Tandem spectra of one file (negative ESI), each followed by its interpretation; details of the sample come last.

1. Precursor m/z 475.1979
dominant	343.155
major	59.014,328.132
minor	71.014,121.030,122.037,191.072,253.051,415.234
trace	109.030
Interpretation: Ion C25H31O9-, likely [M-H]- of C25H32O9; structure open. Estimated probability 0.99. Energy setting: 27.5.
Chance of each structure for C25H32O9 [M-H]-: 0.13 COc1cc(CC2COCC2Cc2ccc(OC3OCC(O)C(O)C3O)c(OC)c2)ccc1O (in silico) | 0.87 none of these
Peak formulas, by exact mass: 343.155: C20H23O5- | 328.132: C19H20O5-• | 253.051: C15H9O4- | 191.072: C11H11O3- | 122.037: C7H6O2-• | 121.030: C7H5O2- | 109.030: C6H5O2- | 71.014: C3H3O2- | 59.014: C2H3O2-

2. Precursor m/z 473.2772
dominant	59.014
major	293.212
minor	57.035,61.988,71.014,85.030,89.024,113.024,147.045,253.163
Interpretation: Ion C24H41O9-, likely [M-H]- of C24H42O9; structure open. Class: Fatty Acyls. Estimated probability 0.93. Energy setting: 27.5.
Peak formulas, by exact mass: 293.212: C18H29O3- | 147.045: C9H7O2- | 113.024: C5H5O3- | 89.024: C3H5O3- | 85.030: C4H5O2- | 71.014: C3H3O2- | 59.014: C2H3O2- | 57.035: C3H5O-

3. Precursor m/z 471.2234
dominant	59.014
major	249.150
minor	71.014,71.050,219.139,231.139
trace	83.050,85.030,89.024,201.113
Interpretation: Ion formula C23H35O10-; adduct and structure open. Estimated probability 0.98. Energy setting: 27.5.
Peak formulas, by exact mass: 249.150: C15H21O3- | 231.139: C15H19O2- | 219.139: C14H19O2- | 71.050: C4H7O- | 71.014: C3H3O2- | 59.014: C2H3O2-

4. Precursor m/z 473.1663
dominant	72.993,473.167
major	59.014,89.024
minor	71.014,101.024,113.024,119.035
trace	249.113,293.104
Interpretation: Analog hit: 12:4+3O fatty acyl hexoside | O=C(O)CC1CCC(=O)C1CC=CCCOC1OC(CO)C(O)C(O)C1O | [M-H]- | delta +86.0004 | +C3H2O3. Likely C21H30O12, observed as [M-H]-. The link is tentative. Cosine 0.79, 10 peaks. Energy setting: 27.5.
Peak formulas, by exact mass: 473.167: precursor | 293.104: C15H17O6- | 249.113: C14H17O4- | 119.035: C4H7O4- | 113.024: C5H5O3- | 101.024: C4H5O3- | 89.024: C3H5O3- | 71.014: C3H3O2- | 59.014: C2H3O2-

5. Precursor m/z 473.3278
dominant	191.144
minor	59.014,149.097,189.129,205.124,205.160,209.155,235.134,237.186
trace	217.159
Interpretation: Tentative composition C29H45O5-. Estimated probability 0.79. Energy setting: 27.5.
Peak formulas, by exact mass: 237.186: C15H25O2- | 235.134: C14H19O3- | 209.155: C13H21O2- | 205.160: C14H21O- | 205.124: C13H17O2- | 191.144: C13H19O- | 189.129: C13H17O- | 149.097: C10H13O- | 59.014: C2H3O2-

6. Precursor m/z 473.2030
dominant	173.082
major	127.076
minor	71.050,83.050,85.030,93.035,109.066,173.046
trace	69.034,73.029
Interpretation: Ion formula C22H33O11-; adduct and structure open. Estimated probability 0.91. Energy setting: 27.5.
Peak formulas, by exact mass: 173.082: C8H13O4- | 173.046: C7H9O5- | 127.076: C7H11O2- | 109.066: C7H9O- | 93.035: C6H5O- | 85.030: C4H5O2- | 83.050: C5H7O- | 73.029: C3H5O2- | 71.050: C4H7O- | 69.034: C4H5O-

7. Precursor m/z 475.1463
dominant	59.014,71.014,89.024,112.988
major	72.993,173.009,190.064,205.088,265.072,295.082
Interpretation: Tentative composition C20H27O13-. Estimated probability 0.69. Energy setting: 27.5.
Peak formulas, by exact mass: 295.082: C14H15O7- | 265.072: C13H13O6- | 205.088: C12H13O3- | 190.064: C11H10O3-• | 173.009: C6H5O6- | 112.988: C4HO4- | 89.024: C3H5O3- | 72.993: C2HO3- | 71.014: C3H3O2- | 59.014: C2H3O2-

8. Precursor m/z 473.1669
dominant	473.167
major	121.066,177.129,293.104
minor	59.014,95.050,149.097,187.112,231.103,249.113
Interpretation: Ion C21H29O12-, likely [M-H]- of C21H30O12; structure open. Estimated probability 0.99. Energy setting: 27.5.
Peak formulas, by exact mass: 473.167: precursor | 293.104: C15H17O6- | 249.113: C14H17O4- | 231.103: C14H15O3- | 187.112: C13H15O- | 177.129: C12H17O- | 149.097: C10H13O- | 121.066: C8H9O- | 95.050: C6H7O- | 59.014: C2H3O2-

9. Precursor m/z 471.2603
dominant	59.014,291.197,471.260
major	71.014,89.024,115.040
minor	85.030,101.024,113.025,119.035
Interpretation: Ion C24H39O9-, likely [M-H]- of C24H40O9; structure open. Estimated probability 0.95. Energy setting: 27.5.
Chance of each structure for C24H40O9 [M-H]-: 0.09 CCCCCC(C=CC1CCC(=O)C1CCCCC(=O)O)OC1OC(CO)C(O)C(O)C1O (in silico) | 0.03 CCC=CCC1C(=O)CC(OC2OC(CO)C(O)C(O)C2O)C1CCCCCCCC(=O)O (in silico) | 0.88 none of these
Peak formulas, by exact mass: 471.260: precursor | 291.197: C18H27O3- | 119.035: C4H7O4- | 115.040: C5H7O3- | 113.025: C5H5O3- | 101.024: C4H5O3- | 89.024: C3H5O3- | 85.030: C4H5O2- | 71.014: C3H3O2- | 59.014: C2H3O2-

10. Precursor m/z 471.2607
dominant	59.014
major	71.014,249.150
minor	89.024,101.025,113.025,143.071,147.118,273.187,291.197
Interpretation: Ion C24H39O9-, likely [M-H]- of C24H40O9; structure open. Estimated probability 0.94. Energy setting: 27.5.
Peak formulas, by exact mass: 291.197: C18H27O3- | 273.187: C18H25O2- | 249.150: C15H21O3- | 147.118: C11H15- | 143.071: C7H11O3- | 113.025: C5H5O3- | 101.025: C4H5O3- | 89.024: C3H5O3- | 71.014: C3H3O2- | 59.014: C2H3O2-

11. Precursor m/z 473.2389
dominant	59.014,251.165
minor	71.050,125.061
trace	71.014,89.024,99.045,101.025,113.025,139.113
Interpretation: Tentative composition C23H37O10-. Estimated probability 0.83. Energy setting: 27.5.
Peak formulas, by exact mass: 251.165: C15H23O3- | 125.061: C7H9O2- | 113.025: C5H5O3- | 71.050: C4H7O- | 59.014: C2H3O2-

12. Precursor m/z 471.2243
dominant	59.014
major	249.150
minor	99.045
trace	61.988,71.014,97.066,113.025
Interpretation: Ion formula C23H35O10-; adduct and structure open. Estimated probability 0.98. Energy setting: 27.5.
Peak formulas, by exact mass: 249.150: C15H21O3- | 99.045: C5H7O2- | 59.014: C2H3O2-

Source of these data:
Source given for the study: Illicium henryi
MS platform: Q Exactive
Study: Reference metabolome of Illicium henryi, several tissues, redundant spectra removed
